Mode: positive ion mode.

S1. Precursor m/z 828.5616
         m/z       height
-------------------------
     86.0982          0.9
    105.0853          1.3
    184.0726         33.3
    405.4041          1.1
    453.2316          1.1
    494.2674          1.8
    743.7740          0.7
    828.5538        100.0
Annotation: phosphatidylcholine; PC 40:9; C48H78NO8P; [M+H]+. Observed at 341 s.

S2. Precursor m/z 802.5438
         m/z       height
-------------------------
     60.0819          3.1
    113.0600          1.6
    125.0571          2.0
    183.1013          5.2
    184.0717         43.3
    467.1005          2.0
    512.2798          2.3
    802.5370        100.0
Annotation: PC 38:8, C46H76NO8P, [M+H]+; phosphatidylcholine by its class-specific fragments. Observed at 333 s.

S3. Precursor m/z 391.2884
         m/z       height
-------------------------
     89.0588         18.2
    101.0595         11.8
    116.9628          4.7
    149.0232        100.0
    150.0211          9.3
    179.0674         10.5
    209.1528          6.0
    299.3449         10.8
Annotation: Ion formula C24H39O4+; adduct and structure open. Likely class: Benzene and substituted derivatives. (p = 0.95). Observed at 334 s.
Structure candidates for C24H38O4 [M+H]+, most likely first: Dioctyl Phthalate, CCCCCCCCOC(=O)c1ccccc1C(=O)OCCCCCCCC (7%); Diisooctyl phthalate, CC(C)CCCCCOC(=O)c1ccccc1C(=O)OCCCCCC(C)C (5%); Di-n-2-propylpentylphthalate, CCCC(CCC)COC(=O)c1ccccc1C(=O)OCC(CCC)CCC (4%); something else (84%)

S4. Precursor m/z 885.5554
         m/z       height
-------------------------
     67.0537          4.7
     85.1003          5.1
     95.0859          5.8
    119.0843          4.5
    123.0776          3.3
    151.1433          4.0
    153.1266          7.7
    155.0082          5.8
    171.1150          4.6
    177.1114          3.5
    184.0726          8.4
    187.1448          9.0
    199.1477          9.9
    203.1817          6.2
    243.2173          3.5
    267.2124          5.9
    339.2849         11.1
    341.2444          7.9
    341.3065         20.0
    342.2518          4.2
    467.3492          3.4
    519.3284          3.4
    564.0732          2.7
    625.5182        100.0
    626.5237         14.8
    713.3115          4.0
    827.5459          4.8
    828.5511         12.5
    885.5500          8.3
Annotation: Ion C47H82O13P+, likely [M+H]+ of C47H81O13P; structure open. Likely class: Glycerophospholipids. (p = 0.92). Observed at 348 s.

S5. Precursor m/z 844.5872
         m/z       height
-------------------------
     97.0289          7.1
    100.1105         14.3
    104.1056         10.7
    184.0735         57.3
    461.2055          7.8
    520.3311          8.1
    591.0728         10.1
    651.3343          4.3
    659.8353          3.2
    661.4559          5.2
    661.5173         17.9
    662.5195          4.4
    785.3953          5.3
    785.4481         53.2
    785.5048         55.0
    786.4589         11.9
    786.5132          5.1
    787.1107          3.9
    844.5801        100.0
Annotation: Ion formula C47H84NNaO8P+; adduct and structure open. Likely class: Glycerophospholipids. Another ion of the same compound would help confirm this. (p = 0.92). Observed at 368 s.

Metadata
Instrument: 6560 Q-TOF LC/MS
Study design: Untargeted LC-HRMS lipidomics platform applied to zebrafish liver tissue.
Run type: pooled QC
Data set: Lipidomics of zebrafish liver tissues
Repository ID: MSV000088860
